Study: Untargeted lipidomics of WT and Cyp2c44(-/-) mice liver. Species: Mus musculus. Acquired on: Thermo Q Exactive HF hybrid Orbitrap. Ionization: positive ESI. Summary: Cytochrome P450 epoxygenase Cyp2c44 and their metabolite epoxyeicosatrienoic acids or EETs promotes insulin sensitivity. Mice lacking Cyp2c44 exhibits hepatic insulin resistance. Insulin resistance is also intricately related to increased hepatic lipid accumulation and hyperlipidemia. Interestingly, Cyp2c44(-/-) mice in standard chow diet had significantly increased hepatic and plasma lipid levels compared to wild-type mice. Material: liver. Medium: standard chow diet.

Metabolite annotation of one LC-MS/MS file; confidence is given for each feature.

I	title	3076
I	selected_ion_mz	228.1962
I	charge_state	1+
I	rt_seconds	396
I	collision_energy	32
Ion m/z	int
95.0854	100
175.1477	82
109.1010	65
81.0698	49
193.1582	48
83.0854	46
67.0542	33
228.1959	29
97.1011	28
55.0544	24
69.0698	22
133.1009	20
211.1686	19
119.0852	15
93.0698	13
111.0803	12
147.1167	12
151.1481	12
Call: Composition C13H26NO2+; not identified further. Class: Fatty Acyls.
Peak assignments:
- 55.0544 = C4H7+
- 67.0542 = C5H7+
- 69.0698 = C5H9+
- 81.0698 = C6H9+
- 83.0854 = C6H11+
- 93.0698 = C7H9+
- 95.0854 = C7H11+
- 97.1011 = C7H13+
- 109.1010 = C8H13+
- 111.0803 = C7H11O+
- 119.0852 = C9H11+
- 133.1009 = C10H13+ (C3H13NO2 lost)
- 147.1167 = C11H15+ (C2H11NO2 lost)
- 151.1481 = C11H19+ (C2H7NO2 lost)
- 175.1477 = C13H19+ (2 H2O + NH3 lost)
- 193.1582 = C13H21O+ (H2O + NH3 lost)
- 211.1686 = C13H23O2+ (NH3 lost)
- 228.1959 = C13H26NO2+ (precursor)

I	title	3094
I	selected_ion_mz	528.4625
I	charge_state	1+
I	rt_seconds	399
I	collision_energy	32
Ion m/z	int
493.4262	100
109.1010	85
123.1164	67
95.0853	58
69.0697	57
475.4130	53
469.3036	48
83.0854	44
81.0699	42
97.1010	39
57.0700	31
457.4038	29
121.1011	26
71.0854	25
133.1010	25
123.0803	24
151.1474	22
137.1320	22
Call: Ion C31H62NO5+, likely [M+NH4]+ of C31H58O5; structure open.
Peak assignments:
- 57.0700 = C4H9+
- 69.0697 = C5H9+
- 71.0854 = C5H11+
- 81.0699 = C6H9+
- 83.0854 = C6H11+
- 95.0853 = C7H11+
- 97.1010 = C7H13+
- 109.1010 = C8H13+
- 133.1010 = C10H13+
- 137.1320 = C10H17+
- 151.1474 = C11H19+
- 457.4038 = C31H53O2+ (H9NO3 lost)
- 475.4130 = C31H55O3+ (2 H2O + NH3 lost)
- 493.4262 = C31H57O4+ (H2O + NH3 lost)

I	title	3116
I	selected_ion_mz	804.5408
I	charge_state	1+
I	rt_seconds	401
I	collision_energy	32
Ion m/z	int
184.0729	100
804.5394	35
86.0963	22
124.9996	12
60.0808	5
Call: Composition C42H79NO11P+; not identified further. Class: Glycerophospholipids. This ion alone may not settle the call.
Peak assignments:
- 60.0808 = C3H10N+
- 86.0963 = C5H12N+
- 124.9996 = C2H6O4P+
- 184.0729 = C5H15NO4P+
- 804.5394 = C42H79NO11P+ (precursor)

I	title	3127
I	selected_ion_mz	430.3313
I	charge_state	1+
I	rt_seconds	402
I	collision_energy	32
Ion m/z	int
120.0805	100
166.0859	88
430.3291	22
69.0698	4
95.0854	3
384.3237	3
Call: Ion C27H44NO3+, likely [M+H]+ of C27H43NO3; structure open. Class: Carboxylic acids and derivatives.
Peak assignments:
- 120.0805 = C8H10N+
- 166.0859 = C9H12NO2+
- 430.3291 = C27H44NO3+ (precursor)

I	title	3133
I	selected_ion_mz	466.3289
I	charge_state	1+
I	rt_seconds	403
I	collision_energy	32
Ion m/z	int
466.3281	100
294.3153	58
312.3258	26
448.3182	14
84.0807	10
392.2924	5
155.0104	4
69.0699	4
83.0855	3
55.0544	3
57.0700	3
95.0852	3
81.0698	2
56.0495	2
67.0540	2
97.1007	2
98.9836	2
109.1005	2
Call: Ion C23H49NO6P+, likely [M+H]+ of C23H48NO6P; structure open. Class: Glycerophospholipids.
Peak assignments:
- 55.0544 = C4H7+
- 57.0700 = C4H9+
- 69.0699 = C5H9+
- 81.0698 = C6H9+
- 83.0855 = C6H11+
- 84.0807 = C5H10N+
- 95.0852 = C7H11+
- 155.0104 = C3H8O5P+
- 294.3153 = C20H40N+
- 312.3258 = C20H42NO+
- 392.2924 = C20H43NO4P+ (C3H6O2 lost)
- 448.3182 = C23H47NO5P+ (H2O lost)
- 466.3281 = C23H49NO6P+ (precursor)

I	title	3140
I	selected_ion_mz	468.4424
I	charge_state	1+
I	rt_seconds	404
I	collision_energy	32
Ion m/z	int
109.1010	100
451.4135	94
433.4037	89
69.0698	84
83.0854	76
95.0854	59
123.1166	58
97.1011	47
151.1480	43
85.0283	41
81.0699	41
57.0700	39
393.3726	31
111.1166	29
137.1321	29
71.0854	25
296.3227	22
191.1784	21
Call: Composition C29H58NO3+; not identified further.
Peak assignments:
- 57.0700 = C4H9+
- 69.0698 = C5H9+
- 71.0854 = C5H11+
- 81.0699 = C6H9+
- 83.0854 = C6H11+
- 85.0283 = C4H5O2+
- 95.0854 = C7H11+
- 97.1011 = C7H13+
- 109.1010 = C8H13+
- 111.1166 = C8H15+
- 137.1321 = C10H17+
- 151.1480 = C11H19+
- 191.1784 = C14H23+
- 393.3726 = C26H49O2+ (C3H9NO lost)
- 433.4037 = C29H53O2+ (H2O + NH3 lost)
- 451.4135 = C29H55O3+ (NH3 lost)

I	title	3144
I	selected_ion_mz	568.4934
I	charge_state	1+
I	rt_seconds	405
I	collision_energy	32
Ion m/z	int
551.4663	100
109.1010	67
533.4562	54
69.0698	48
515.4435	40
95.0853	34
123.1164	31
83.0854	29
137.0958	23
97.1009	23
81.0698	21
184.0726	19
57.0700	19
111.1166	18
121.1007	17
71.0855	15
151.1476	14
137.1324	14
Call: Composition C34H66NO5+; not identified further.
Peak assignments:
- 57.0700 = C4H9+
- 69.0698 = C5H9+
- 71.0855 = C5H11+
- 81.0698 = C6H9+
- 83.0854 = C6H11+
- 95.0853 = C7H11+
- 97.1009 = C7H13+
- 109.1010 = C8H13+
- 111.1166 = C8H15+
- 137.0958 = C9H13O+
- 137.1324 = C10H17+
- 151.1476 = C11H19+
- 184.0726 = C9H12O4+•
- 515.4435 = C34H59O3+ (2 H2O + NH3 lost)
- 533.4562 = C34H61O4+ (H2O + NH3 lost)
- 551.4663 = C34H63O5+ (NH3 lost)

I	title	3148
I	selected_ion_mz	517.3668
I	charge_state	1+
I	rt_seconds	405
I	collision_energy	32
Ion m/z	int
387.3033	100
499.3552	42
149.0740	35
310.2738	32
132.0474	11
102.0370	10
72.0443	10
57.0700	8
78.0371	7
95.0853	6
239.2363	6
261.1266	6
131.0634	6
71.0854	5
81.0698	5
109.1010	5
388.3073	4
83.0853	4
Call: Ion C27H53N2O5S+, likely [M+H]+ of C27H52N2O5S; structure open. Class: Fatty Acyls.
Structure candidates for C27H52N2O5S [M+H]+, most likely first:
- CCCCCCCCCCCCCCCC(=O)SCCNC(=O)CCNC(=O)C(O)C(C)(C)CO (in silico): 14%
- CC(C)CCCCCCCCCCCCC(=O)SCCNC(=O)CCNC(=O)C(O)C(C)(C)CO (in silico): 3%
- none of these: 83%
Peak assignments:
- 57.0700 = C4H9+
- 71.0854 = C5H11+
- 72.0443 = C3H6NO+
- 78.0371 = C2H8NS+
- 81.0698 = C6H9+
- 95.0853 = C7H11+
- 102.0370 = C4H8NS+
- 109.1010 = C8H13+
- 131.0634 = C5H11N2S+
- 132.0474 = C5H10NOS+
- 149.0740 = C5H13N2OS+
- 239.2363 = C16H31O+
- 310.2738 = C19H36NO2+
- 387.3033 = C21H43N2O2S+
- 499.3552 = C27H51N2O4S+ (H2O lost)

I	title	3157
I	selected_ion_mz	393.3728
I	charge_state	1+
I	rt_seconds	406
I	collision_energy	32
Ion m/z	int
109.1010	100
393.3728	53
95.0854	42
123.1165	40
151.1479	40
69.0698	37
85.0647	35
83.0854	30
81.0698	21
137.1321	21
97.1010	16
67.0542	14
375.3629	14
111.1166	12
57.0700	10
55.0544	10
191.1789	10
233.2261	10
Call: Composition C26H49O2+; not identified further.
Peak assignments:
- 55.0544 = C4H7+
- 57.0700 = C4H9+
- 67.0542 = C5H7+
- 69.0698 = C5H9+
- 81.0698 = C6H9+
- 83.0854 = C6H11+
- 85.0647 = C5H9O+
- 95.0854 = C7H11+
- 97.1010 = C7H13+
- 109.1010 = C8H13+
- 111.1166 = C8H15+
- 137.1321 = C10H17+
- 151.1479 = C11H19+
- 191.1789 = C14H23+
- 233.2261 = C17H29+
- 375.3629 = C26H47O+ (H2O lost)
- 393.3728 = C26H49O2+ (precursor)

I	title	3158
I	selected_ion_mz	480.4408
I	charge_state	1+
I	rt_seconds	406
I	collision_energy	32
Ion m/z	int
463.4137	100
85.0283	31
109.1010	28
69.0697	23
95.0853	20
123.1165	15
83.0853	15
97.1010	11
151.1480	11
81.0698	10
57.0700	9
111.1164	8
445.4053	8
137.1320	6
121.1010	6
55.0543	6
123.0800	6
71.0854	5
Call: Composition C30H58NO3+; not identified further. This ion alone may not settle the call.
Peak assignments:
- 55.0543 = C4H7+
- 57.0700 = C4H9+
- 69.0697 = C5H9+
- 71.0854 = C5H11+
- 81.0698 = C6H9+
- 83.0853 = C6H11+
- 85.0283 = C4H5O2+
- 95.0853 = C7H11+
- 97.1010 = C7H13+
- 109.1010 = C8H13+
- 111.1164 = C8H15+
- 137.1320 = C10H17+
- 151.1480 = C11H19+
- 445.4053 = C30H53O2+ (H2O + NH3 lost)
- 463.4137 = C30H55O3+ (NH3 lost)

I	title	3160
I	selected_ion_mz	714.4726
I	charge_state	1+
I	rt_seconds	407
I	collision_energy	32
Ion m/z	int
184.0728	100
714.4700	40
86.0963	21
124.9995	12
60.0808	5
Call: Composition C38H69NO9P+; not identified further. Class: Glycerophospholipids.
Peak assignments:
- 60.0808 = C3H10N+
- 86.0963 = C5H12N+
- 124.9995 = C2H6O4P+
- 184.0728 = C5H15NO4P+
- 714.4700 = C38H69NO9P+ (precursor)

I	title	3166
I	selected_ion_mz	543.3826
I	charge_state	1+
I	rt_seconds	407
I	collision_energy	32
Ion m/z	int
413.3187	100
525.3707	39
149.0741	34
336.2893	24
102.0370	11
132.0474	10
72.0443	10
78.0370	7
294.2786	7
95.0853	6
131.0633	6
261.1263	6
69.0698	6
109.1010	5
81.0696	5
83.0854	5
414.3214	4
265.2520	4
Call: Ion C29H55N2O5S+, likely [M+H]+ of C29H54N2O5S; structure open. Class: Fatty Acyls.
Structure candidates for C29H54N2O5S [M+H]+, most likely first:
- CCCCCCCCC=CCCCCCCCC(=O)SCCNC(=O)CCNC(=O)C(O)C(C)(C)CO (in silico): 17%
- none of these: 83%
Peak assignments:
- 69.0698 = C5H9+
- 72.0443 = C3H6NO+
- 78.0370 = C2H8NS+
- 81.0696 = C6H9+
- 83.0854 = C6H11+
- 95.0853 = C7H11+
- 102.0370 = C4H8NS+
- 109.1010 = C8H13+
- 131.0633 = C5H11N2S+
- 132.0474 = C5H10NOS+
- 149.0741 = C5H13N2OS+
- 294.2786 = C19H36NO+
- 336.2893 = C21H38NO2+
- 413.3187 = C23H45N2O2S+
- 525.3707 = C29H53N2O4S+ (H2O lost)

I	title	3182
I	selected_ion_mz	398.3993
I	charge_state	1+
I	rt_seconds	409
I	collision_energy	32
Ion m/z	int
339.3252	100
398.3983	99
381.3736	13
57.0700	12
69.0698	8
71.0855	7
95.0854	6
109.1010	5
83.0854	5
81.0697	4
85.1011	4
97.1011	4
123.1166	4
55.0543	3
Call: Level 3: related to the [M+H]+ ion of Arachidoyl Ethanolamide, CCCCCCCCCCCCCCCCCCCC(=O)NCCO, with +C3H6 (+42.0470 Da). Likely C25H51NO2, observed as [M+H]+. The formula is firmer than the structure.
Peak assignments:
- 69.0698 = C5H9+
- 71.0855 = C5H11+
- 81.0697 = C6H9+
- 83.0854 = C6H11+
- 85.1011 = C6H13+
- 95.0854 = C7H11+
- 97.1011 = C7H13+
- 109.1010 = C8H13+
- 339.3252 = C22H43O2+ (C3H9N lost)
- 381.3736 = C25H49O2+ (NH3 lost)
- 398.3983 = C25H52NO2+ (precursor)

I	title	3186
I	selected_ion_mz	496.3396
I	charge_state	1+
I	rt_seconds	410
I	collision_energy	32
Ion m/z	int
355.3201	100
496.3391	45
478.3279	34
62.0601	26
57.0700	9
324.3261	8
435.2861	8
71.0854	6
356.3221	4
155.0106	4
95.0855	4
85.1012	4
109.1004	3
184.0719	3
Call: Level 3: LPE 19:0 | C24H50NO7P | [M+H]+.
Peak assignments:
- 57.0700 = C4H9+
- 62.0601 = C2H8NO+
- 71.0854 = C5H11+
- 95.0855 = C7H11+
- 155.0106 = C3H8O5P+
- 324.3261 = C21H42NO+
- 355.3201 = C22H43O3+
- 435.2861 = C22H44O6P+ (C2H7NO lost)
- 478.3279 = C24H49NO6P+ (H2O lost)
- 496.3391 = C24H51NO7P+ (precursor)

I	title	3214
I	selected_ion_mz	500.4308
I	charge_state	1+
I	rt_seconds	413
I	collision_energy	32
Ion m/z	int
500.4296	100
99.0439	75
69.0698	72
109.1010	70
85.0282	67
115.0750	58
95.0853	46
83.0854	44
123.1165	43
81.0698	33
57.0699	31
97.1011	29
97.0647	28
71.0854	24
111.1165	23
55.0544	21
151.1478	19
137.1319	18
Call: [M+H]+ of CAR 22:0;O, C29H57NO5 (rule-based lipid annotation).
Peak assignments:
- 55.0544 = C4H7+
- 57.0699 = C4H9+
- 69.0698 = C5H9+
- 71.0854 = C5H11+
- 81.0698 = C6H9+
- 83.0854 = C6H11+
- 85.0282 = C4H5O2+
- 95.0853 = C7H11+
- 97.0647 = C6H9O+
- 97.1011 = C7H13+
- 99.0439 = C5H7O2+
- 109.1010 = C8H13+
- 111.1165 = C8H15+
- 115.0750 = C6H11O2+
- 137.1319 = C10H17+
- 151.1478 = C11H19+
- 500.4296 = C29H58NO5+ (precursor)

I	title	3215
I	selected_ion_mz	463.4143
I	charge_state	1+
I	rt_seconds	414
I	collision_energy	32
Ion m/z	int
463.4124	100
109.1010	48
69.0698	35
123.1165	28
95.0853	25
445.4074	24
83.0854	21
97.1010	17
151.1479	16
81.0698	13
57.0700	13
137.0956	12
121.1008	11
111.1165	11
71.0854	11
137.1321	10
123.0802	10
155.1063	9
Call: Tentative composition C30H55O3+.
Peak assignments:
- 57.0700 = C4H9+
- 69.0698 = C5H9+
- 71.0854 = C5H11+
- 81.0698 = C6H9+
- 83.0854 = C6H11+
- 95.0853 = C7H11+
- 97.1010 = C7H13+
- 109.1010 = C8H13+
- 111.1165 = C8H15+
- 137.0956 = C9H13O+
- 137.1321 = C10H17+
- 151.1479 = C11H19+
- 155.1063 = C9H15O2+
- 463.4124 = C30H55O3+ (precursor)

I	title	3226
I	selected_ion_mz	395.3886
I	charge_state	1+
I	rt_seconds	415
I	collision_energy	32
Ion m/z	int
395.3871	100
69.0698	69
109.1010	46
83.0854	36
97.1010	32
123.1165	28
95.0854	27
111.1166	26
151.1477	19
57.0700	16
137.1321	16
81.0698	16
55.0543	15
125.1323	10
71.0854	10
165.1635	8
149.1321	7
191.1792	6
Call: Level 3: related to FA 22:1, with +C4H8 (+56.0626 Da). So [M+H]+ of C26H50O2. Reads as C4H8 more (longer chain). The formula is firmer than the structure.
Peak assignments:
- 55.0543 = C4H7+
- 57.0700 = C4H9+
- 69.0698 = C5H9+
- 71.0854 = C5H11+
- 81.0698 = C6H9+
- 83.0854 = C6H11+
- 95.0854 = C7H11+
- 97.1010 = C7H13+
- 109.1010 = C8H13+
- 111.1166 = C8H15+
- 125.1323 = C9H17+
- 137.1321 = C10H17+
- 149.1321 = C11H17+
- 151.1477 = C11H19+
- 165.1635 = C12H21+
- 191.1792 = C14H23+
- 395.3871 = C26H51O2+ (precursor)

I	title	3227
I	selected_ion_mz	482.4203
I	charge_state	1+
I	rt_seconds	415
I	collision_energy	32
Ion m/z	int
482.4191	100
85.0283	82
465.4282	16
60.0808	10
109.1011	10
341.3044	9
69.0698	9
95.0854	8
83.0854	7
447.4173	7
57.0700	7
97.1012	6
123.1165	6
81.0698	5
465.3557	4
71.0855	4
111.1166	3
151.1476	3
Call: Composition C29H56NO4+; not identified further. Class: Fatty Acyls.
Peak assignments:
- 57.0700 = C4H9+
- 60.0808 = C3H10N+
- 69.0698 = C5H9+
- 71.0855 = C5H11+
- 81.0698 = C6H9+
- 83.0854 = C6H11+
- 85.0283 = C4H5O2+
- 95.0854 = C7H11+
- 97.1012 = C7H13+
- 109.1011 = C8H13+
- 341.3044 = C21H41O3+
- 482.4191 = C29H56NO4+ (precursor)

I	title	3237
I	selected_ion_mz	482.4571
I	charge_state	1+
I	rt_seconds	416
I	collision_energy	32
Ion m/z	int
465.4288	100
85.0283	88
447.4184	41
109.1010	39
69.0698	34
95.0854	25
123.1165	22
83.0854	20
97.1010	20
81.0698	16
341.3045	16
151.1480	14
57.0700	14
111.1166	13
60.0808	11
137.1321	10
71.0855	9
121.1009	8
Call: Composition C30H60NO3+; not identified further.
Peak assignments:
- 57.0700 = C4H9+
- 69.0698 = C5H9+
- 71.0855 = C5H11+
- 81.0698 = C6H9+
- 83.0854 = C6H11+
- 85.0283 = C4H5O2+
- 95.0854 = C7H11+
- 97.1010 = C7H13+
- 109.1010 = C8H13+
- 111.1166 = C8H15+
- 137.1321 = C10H17+
- 151.1480 = C11H19+
- 341.3045 = C21H41O3+
- 447.4184 = C30H55O2+ (H2O + NH3 lost)
- 465.4288 = C30H57O3+ (NH3 lost)

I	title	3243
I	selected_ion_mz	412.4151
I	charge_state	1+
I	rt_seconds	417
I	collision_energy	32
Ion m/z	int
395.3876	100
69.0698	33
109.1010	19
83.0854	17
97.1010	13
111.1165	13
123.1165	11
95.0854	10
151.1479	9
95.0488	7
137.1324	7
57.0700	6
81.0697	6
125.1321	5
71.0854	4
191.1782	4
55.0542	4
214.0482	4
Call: Ion C26H54NO2+, likely [M+NH4]+ of C26H50O2; structure open.
Peak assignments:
- 57.0700 = C4H9+
- 69.0698 = C5H9+
- 71.0854 = C5H11+
- 81.0697 = C6H9+
- 83.0854 = C6H11+
- 95.0488 = C6H7O+
- 95.0854 = C7H11+
- 97.1010 = C7H13+
- 109.1010 = C8H13+
- 111.1165 = C8H15+
- 125.1321 = C9H17+
- 137.1324 = C10H17+
- 151.1479 = C11H19+
- 191.1782 = C14H23+
- 395.3876 = C26H51O2+ (NH3 lost)

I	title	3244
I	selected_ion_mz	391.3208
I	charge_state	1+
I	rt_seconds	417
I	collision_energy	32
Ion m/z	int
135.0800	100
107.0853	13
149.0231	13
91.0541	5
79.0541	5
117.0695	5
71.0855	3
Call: Composition C25H43O3+; not identified further.
Peak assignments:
- 79.0541 = C6H7+
- 91.0541 = C7H7+
- 107.0853 = C8H11+
- 117.0695 = C9H9+
- 135.0800 = C9H11O+

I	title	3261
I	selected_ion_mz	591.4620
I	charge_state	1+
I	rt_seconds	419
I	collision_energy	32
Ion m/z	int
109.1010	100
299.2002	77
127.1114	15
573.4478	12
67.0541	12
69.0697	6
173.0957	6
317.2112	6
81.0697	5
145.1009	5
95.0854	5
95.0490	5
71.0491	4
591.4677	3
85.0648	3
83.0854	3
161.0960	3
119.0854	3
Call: Composition C36H63O6+; not identified further.
Peak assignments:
- 67.0541 = C5H7+
- 69.0697 = C5H9+
- 81.0697 = C6H9+
- 95.0490 = C6H7O+
- 95.0854 = C7H11+
- 109.1010 = C8H13+
- 127.1114 = C8H15O+
- 145.1009 = C11H13+
- 173.0957 = C12H13O+
- 299.2002 = C20H27O2+
- 317.2112 = C20H29O3+
- 573.4478 = C36H61O5+ (H2O lost)
- 591.4677 = C36H63O6+ (precursor)

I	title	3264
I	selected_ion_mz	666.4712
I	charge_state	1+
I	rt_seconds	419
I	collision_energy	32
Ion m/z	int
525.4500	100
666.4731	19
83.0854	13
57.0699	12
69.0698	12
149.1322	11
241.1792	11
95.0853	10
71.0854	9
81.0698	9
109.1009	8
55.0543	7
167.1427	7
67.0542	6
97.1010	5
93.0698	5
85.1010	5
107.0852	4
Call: Composition C34H69NO9P+; not identified further. Class: Glycerophospholipids.
Peak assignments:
- 55.0543 = C4H7+
- 57.0699 = C4H9+
- 67.0542 = C5H7+
- 69.0698 = C5H9+
- 71.0854 = C5H11+
- 81.0698 = C6H9+
- 83.0854 = C6H11+
- 85.1010 = C6H13+
- 93.0698 = C7H9+
- 95.0853 = C7H11+
- 97.1010 = C7H13+
- 107.0852 = C8H11+
- 109.1009 = C8H13+
- 149.1322 = C11H17+
- 167.1427 = C11H19O+
- 241.1792 = C14H25O3+
- 525.4500 = C32H61O5+
- 666.4731 = C34H69NO9P+ (precursor)

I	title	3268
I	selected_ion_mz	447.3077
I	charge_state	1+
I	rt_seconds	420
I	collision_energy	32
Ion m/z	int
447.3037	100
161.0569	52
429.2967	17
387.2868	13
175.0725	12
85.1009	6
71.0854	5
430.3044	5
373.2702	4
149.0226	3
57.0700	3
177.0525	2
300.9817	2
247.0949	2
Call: Ion C25H44NaO5+, likely [M+Na]+ of C25H44O5; structure open. This ion alone may not settle the call.
Peak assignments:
- 57.0700 = C4H9+
- 71.0854 = C5H11+
- 85.1009 = C6H13+
- 149.0226 = C8H5O3+
- 161.0569 = C8H10NaO2+
- 175.0725 = C9H12NaO2+
- 373.2702 = C22H38NaO3+ (C3H6O2 lost)
- 387.2868 = C23H40NaO3+ (C2H4O2 lost)
- 429.2967 = C25H42NaO4+ (H2O lost)
- 447.3037 = C25H44NaO5+ (precursor)

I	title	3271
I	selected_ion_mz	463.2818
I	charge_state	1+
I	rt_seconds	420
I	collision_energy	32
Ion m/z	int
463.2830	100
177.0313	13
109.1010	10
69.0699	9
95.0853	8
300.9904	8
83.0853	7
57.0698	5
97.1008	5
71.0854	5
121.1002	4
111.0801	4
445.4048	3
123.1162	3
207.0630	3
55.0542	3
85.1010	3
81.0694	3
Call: Ion C25H44KO5+, likely [M+K]+ of C25H44O5; structure open. This ion alone may not settle the call.
Peak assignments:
- 55.0542 = C4H7+
- 57.0698 = C4H9+
- 69.0699 = C5H9+
- 71.0854 = C5H11+
- 81.0694 = C6H9+
- 83.0853 = C6H11+
- 85.1010 = C6H13+
- 95.0853 = C7H11+
- 97.1008 = C7H13+
- 109.1010 = C8H13+
- 111.0801 = C7H11O+
- 177.0313 = C8H10KO2+
- 463.2830 = C25H44KO5+ (precursor)

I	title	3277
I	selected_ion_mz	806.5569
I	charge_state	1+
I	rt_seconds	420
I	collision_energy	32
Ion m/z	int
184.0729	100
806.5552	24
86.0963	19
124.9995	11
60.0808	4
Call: Composition C42H81NO11P+; not identified further. Class: Glycerophospholipids.
Peak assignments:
- 60.0808 = C3H10N+
- 86.0963 = C5H12N+
- 124.9995 = C2H6O4P+
- 184.0729 = C5H15NO4P+
- 806.5552 = C42H81NO11P+ (precursor)

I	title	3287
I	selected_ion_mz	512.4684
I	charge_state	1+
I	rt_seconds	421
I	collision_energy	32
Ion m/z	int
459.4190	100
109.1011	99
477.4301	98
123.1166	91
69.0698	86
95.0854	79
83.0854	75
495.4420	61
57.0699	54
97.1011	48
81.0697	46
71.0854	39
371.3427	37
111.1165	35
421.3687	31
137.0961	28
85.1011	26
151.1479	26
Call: Ion C31H62NO4+, likely [M+NH4]+ of C31H58O4; structure open.
Peak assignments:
- 57.0699 = C4H9+
- 69.0698 = C5H9+
- 71.0854 = C5H11+
- 81.0697 = C6H9+
- 83.0854 = C6H11+
- 85.1011 = C6H13+
- 95.0854 = C7H11+
- 97.1011 = C7H13+
- 109.1011 = C8H13+
- 111.1165 = C8H15+
- 137.0961 = C9H13O+
- 151.1479 = C11H19+
- 459.4190 = C31H55O2+ (2 H2O + NH3 lost)
- 477.4301 = C31H57O3+ (H2O + NH3 lost)
- 495.4420 = C31H59O4+ (NH3 lost)

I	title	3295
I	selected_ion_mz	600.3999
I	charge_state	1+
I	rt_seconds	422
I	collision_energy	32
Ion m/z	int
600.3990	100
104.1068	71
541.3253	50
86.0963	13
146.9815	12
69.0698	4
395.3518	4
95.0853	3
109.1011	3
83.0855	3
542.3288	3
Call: Lipid LPC 22:1 (C30H60NO7P, [M+Na]+); chains and positions are not fixed.
Peak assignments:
- 69.0698 = C5H9+
- 86.0963 = C5H12N+
- 95.0853 = C7H11+
- 104.1068 = C5H14NO+
- 109.1011 = C8H13+
- 146.9815 = C2H5NaO4P+
- 395.3518 = C25H47O3+
- 541.3253 = C27H51NaO7P+ (C3H9N lost)
- 600.3990 = C30H60NNaO7P+ (precursor)

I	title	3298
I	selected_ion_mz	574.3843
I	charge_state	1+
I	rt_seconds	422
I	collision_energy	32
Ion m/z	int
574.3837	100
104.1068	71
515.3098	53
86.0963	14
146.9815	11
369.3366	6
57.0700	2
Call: Ion C28H58NNaO7P+, likely [M+Na]+ of C28H58NO7P; structure open. Class: Glycerophospholipids.
Peak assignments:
- 86.0963 = C5H12N+
- 104.1068 = C5H14NO+
- 146.9815 = C2H5NaO4P+
- 369.3366 = C23H45O3+
- 515.3098 = C25H49NaO7P+ (C3H9N lost)
- 574.3837 = C28H58NNaO7P+ (precursor)
